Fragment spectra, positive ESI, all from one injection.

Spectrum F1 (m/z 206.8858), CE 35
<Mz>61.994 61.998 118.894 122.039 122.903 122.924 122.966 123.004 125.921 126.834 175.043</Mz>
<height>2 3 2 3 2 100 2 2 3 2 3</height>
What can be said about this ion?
Unassigned. Retention time: 656 s.

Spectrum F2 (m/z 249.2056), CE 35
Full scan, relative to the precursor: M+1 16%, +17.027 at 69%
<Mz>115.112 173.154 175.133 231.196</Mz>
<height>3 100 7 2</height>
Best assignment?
Likely formula C13H28O4 ([M+H]+, ion C13H29O4+). Likely class: Organooxygen compounds. Estimated probability 0.97. Retention time: 507 s.
Fragment ions: m/z 173.154 C10H21O2+ loss of C3H8O2 | m/z 175.133 C9H19O3+ loss of C4H10O

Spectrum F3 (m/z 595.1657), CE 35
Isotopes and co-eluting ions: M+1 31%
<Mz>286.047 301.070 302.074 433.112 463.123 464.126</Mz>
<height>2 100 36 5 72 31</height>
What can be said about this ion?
Composition C27H31O15+; not identified further. Estimated probability 1.00. Retention time: 2802 s.
Fragment ions: m/z 301.070 C16H13O6+ | m/z 433.112 C21H21O10+ | m/z 463.123 C22H23O11+

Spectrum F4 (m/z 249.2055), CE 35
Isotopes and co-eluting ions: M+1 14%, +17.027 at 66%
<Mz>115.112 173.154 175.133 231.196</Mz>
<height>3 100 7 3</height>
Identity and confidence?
Likely formula C13H28O4 ([M+H]+, ion C13H29O4+). Likely class: Organooxygen compounds. Estimated probability 0.97. Retention time: 448 s.
Fragment ions: m/z 173.154 C10H21O2+ loss of C3H8O2 | m/z 175.133 C9H19O3+ loss of C4H10O

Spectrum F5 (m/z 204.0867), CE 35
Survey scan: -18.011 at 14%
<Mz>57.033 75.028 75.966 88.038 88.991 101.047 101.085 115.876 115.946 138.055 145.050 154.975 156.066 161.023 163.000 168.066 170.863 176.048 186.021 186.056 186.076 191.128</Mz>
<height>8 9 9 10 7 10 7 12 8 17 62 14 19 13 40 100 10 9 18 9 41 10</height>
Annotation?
Composition C8H14NO5+; not identified further. Estimated probability 0.92. Retention time: 1305 s.
Fragment ions: m/z 57.033 C3H5O+ | m/z 138.055 C7H8NO2+ loss of CH6O3 | m/z 145.050 C6H9O4+ loss of C2H5NO | m/z 156.066 C7H10NO3+ loss of CH4O2 | m/z 168.066 C8H10NO3+ loss of 2 H2O | m/z 186.076 C8H12NO4+ loss of H2O

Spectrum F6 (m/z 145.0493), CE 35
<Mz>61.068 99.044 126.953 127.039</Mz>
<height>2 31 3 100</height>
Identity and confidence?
Composition C6H9O4+; not identified further. Estimated probability 0.98. Retention time: 1341 s.
Fragment ions: m/z 99.044 C5H7O2+ loss of CH2O2 | m/z 127.039 C6H7O3+ loss of H2O

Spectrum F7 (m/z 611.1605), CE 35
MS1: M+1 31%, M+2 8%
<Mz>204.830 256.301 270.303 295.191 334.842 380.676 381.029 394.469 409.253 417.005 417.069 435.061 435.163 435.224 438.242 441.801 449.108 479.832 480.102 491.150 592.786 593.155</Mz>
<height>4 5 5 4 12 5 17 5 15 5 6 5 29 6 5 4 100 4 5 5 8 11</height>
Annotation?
Composition C27H31O16+; not identified further. Estimated probability 0.95. Retention time: 2220 s.
Fragment ions: m/z 381.029 C12H13O14+ | m/z 435.163 C22H27O9+ | m/z 449.108 C21H21O11+

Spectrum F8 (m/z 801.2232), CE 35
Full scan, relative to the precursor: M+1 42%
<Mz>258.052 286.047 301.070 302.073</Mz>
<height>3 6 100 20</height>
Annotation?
Likely formula C38H41O19 ([M]+, ion C38H41O19+). Estimated probability 0.94. Retention time: 2349 s.
Fragment ions: m/z 301.070 C16H13O6+
Ranked candidates for C38H41O19 [M]+: COc1cc(C=CC(=O)OCC2OC(Oc3cc4c(OC5OC(CO)C(O)C(O)C5O)cc(O)cc4[o+]c3-c3ccc(O)c(OC)c3)C(O)C(O)C2O)ccc1O (in silico), p=0.08 | COc1cc(C=CC(=O)OCC2OC(OCC3OC(Oc4cc5c(O)cc(O)cc5[o+]c4-c4ccc(O)c(OC)c4)C(O)C(O)C3O)C(O)C(O)C2O)ccc1O (in silico), p=0.03 | something else, p=0.89

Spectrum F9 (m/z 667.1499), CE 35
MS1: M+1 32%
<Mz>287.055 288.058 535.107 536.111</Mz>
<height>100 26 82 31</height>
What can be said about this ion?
Composition C29H31O18+; not identified further. Estimated probability 0.99. Retention time: 2814 s.
Fragment ions: m/z 287.055 C15H11O6+ | m/z 535.107 C24H23O14+

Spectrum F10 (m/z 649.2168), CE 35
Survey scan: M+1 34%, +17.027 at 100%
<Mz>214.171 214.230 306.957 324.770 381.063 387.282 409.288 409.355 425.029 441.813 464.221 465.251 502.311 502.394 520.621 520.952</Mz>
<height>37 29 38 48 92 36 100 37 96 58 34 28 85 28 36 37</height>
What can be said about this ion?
Not annotated. Retention time: 1559 s.

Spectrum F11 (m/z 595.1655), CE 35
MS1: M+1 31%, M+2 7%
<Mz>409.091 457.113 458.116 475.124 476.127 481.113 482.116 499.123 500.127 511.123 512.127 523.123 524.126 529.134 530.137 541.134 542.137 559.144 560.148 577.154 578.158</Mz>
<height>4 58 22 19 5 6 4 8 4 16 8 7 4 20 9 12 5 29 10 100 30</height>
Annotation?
Composition C27H31O15+; not identified further. Estimated probability 1.00. Retention time: 2258 s.
Fragment ions: m/z 457.113 C23H21O10+ | m/z 475.124 C23H23O11+ | m/z 481.113 C25H21O10+ | m/z 499.123 C25H23O11+ loss of C2H8O4 | m/z 511.123 C26H23O11+ loss of CH8O4 | m/z 523.123 C27H23O11+ loss of H8O4 | m/z 529.134 C26H25O12+ loss of CH6O3 | m/z 541.134 C27H25O12+ loss of 3 H2O | m/z 559.144 C27H27O13+ loss of 2 H2O | m/z 577.154 C27H29O14+ loss of H2O

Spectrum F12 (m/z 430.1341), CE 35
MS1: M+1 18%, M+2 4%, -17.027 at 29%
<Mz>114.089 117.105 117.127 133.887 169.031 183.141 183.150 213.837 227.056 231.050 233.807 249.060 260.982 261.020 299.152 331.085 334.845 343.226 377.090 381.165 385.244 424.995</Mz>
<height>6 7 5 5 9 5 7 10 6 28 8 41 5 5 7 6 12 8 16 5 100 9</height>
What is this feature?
Not annotated. Retention time: 2588 s.

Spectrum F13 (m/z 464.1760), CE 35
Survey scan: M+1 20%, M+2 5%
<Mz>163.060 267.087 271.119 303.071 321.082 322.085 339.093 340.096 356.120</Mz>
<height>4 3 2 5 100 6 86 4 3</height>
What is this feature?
Likely formula C19H26O12 ([M+NH4]+, ion C19H30NO12+). Estimated probability 0.99. Retention time: 2113 s.
Fragment ions: m/z 303.071 C12H15O9+ | m/z 321.082 C12H17O10+ | m/z 339.093 C12H19O11+

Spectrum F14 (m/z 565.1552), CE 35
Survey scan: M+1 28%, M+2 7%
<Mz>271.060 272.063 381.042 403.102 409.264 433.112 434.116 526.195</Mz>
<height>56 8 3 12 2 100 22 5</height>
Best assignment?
Composition C26H29O14+; not identified further. Estimated probability 1.00. Retention time: 2808 s.
Fragment ions: m/z 271.060 C15H11O5+ | m/z 403.102 C20H19O9+ | m/z 433.112 C21H21O10+

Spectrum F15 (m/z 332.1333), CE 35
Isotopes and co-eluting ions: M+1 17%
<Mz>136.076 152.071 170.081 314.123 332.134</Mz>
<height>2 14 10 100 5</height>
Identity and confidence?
Ion formula probably C14H22NO8+. Estimated probability 0.88. Retention time: 1316 s.
Fragment ions: m/z 152.071 C8H10NO2+ | m/z 170.081 C8H12NO3+ | m/z 314.123 C14H20NO7+ loss of H2O | m/z 332.134 C14H22NO8+ (precursor)
Ranked candidates for C14H21NO8 [M+H]+: Pyridoxine + O-Hex, Cc1ncc(COC2OC(CO)C(O)C(O)C2O)c(CO)c1O, p=0.37 | something else, p=0.63

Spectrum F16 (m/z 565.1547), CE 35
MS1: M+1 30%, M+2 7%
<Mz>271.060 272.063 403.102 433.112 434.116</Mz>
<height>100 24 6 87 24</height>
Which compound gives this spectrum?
Composition C26H29O14+; not identified further. Estimated probability 1.00. Retention time: 2756 s.
Fragment ions: m/z 271.060 C15H11O5+ | m/z 403.102 C20H19O9+ | m/z 433.112 C21H21O10+

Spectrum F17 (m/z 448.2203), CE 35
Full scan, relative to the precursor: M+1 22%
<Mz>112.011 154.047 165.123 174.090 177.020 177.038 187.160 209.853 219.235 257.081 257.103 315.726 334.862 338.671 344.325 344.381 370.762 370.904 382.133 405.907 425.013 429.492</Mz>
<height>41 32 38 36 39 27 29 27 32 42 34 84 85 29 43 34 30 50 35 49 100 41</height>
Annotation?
No annotation. Retention time: 2063 s.

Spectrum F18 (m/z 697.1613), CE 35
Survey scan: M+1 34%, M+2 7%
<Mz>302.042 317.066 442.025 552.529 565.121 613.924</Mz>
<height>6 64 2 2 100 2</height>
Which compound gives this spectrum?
Composition C30H33O19+; not identified further. Estimated probability 0.99. Retention time: 2866 s.
Fragment ions: m/z 317.066 C16H13O7+ | m/z 565.121 C25H25O15+

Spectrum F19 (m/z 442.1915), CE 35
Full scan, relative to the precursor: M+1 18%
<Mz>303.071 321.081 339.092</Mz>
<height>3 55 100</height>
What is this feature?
Likely formula C17H28O12 ([M+NH4]+, ion C17H32NO12+). Estimated probability 0.96. Retention time: 2009 s.
Fragment ions: m/z 339.092 C12H19O11+

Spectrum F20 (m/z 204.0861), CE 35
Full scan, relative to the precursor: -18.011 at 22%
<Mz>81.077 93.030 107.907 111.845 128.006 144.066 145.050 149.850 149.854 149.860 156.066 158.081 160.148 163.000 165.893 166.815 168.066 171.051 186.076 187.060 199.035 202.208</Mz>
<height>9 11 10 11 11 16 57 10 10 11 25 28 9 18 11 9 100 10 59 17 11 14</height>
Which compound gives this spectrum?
Composition C8H14NO5+; not identified further. Estimated probability 0.98. Retention time: 1090 s.
Fragment ions: m/z 144.066 C6H10NO3+ loss of C2H4O2 | m/z 145.050 C6H9O4+ loss of C2H5NO | m/z 156.066 C7H10NO3+ loss of CH4O2 | m/z 158.081 C7H12NO3+ loss of CH2O2 | m/z 168.066 C8H10NO3+ loss of 2 H2O | m/z 186.076 C8H12NO4+ loss of H2O | m/z 187.060 C8H11O5+ loss of NH3

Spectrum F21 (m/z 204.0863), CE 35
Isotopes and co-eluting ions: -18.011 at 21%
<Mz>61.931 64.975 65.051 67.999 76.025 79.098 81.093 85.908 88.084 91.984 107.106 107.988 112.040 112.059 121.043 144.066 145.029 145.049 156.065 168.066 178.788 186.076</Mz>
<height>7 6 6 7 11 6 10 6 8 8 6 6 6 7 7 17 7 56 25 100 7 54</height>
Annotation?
Composition C8H14NO5+; not identified further. Estimated probability 0.92. Retention time: 1150 s.
Fragment ions: m/z 144.066 C6H10NO3+ loss of C2H4O2 | m/z 145.049 C6H9O4+ loss of C2H5NO | m/z 156.065 C7H10NO3+ loss of CH4O2 | m/z 168.066 C8H10NO3+ loss of 2 H2O | m/z 186.076 C8H12NO4+ loss of H2O

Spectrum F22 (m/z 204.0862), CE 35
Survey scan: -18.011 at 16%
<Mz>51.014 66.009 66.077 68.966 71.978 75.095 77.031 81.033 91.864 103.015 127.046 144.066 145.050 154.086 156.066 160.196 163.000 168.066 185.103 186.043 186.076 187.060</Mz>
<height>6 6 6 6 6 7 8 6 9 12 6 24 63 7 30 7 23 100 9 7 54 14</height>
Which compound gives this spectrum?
Composition C8H14NO5+; not identified further. Estimated probability 0.98. Retention time: 1203 s.
Fragment ions: m/z 81.033 C5H5O+ | m/z 144.066 C6H10NO3+ loss of C2H4O2 | m/z 145.050 C6H9O4+ loss of C2H5NO | m/z 156.066 C7H10NO3+ loss of CH4O2 | m/z 168.066 C8H10NO3+ loss of 2 H2O | m/z 186.076 C8H12NO4+ loss of H2O | m/z 187.060 C8H11O5+ loss of NH3

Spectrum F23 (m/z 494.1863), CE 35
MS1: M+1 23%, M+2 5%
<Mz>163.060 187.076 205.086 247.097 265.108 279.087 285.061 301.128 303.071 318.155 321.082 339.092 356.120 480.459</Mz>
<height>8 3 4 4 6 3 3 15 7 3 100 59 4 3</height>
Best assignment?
Likely formula C20H28O13 ([M+NH4]+, ion C20H32NO13+). Estimated probability 0.99. Retention time: 1887 s.
Fragment ions: m/z 163.060 C6H11O5+ | m/z 265.108 C14H17O5+ | m/z 301.128 C14H21O7+ | m/z 303.071 C12H15O9+ | m/z 321.082 C12H17O10+ | m/z 339.092 C12H19O11+

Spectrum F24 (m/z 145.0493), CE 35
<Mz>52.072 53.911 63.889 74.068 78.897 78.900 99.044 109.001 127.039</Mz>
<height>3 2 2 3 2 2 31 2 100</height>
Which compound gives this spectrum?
Composition C6H9O4+; not identified further. Estimated probability 0.99. Retention time: 1438 s.
Fragment ions: m/z 99.044 C5H7O2+ loss of CH2O2 | m/z 127.039 C6H7O3+ loss of H2O

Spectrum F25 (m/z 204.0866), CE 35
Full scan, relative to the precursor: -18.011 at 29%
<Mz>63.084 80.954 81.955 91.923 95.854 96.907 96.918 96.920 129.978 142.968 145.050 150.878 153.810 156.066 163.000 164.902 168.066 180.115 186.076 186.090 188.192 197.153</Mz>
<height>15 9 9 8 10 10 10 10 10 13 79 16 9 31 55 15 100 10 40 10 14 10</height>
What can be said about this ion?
Composition C8H14NO5+; not identified further. Estimated probability 0.93. Retention time: 1362 s.
Fragment ions: m/z 145.050 C6H9O4+ loss of C2H5NO | m/z 156.066 C7H10NO3+ loss of CH4O2 | m/z 168.066 C8H10NO3+ loss of 2 H2O | m/z 186.076 C8H12NO4+ loss of H2O

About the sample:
Listed for the study as a whole: Petroselinum crispum, blank sample
Acquired on: LTQ-FT (Thermo Fisher Scientific)
Sample metadata: tissue: shoot; cultivar: Paramount; organism: Petroselinum crispum
Project: LC-MS analysis of parsley
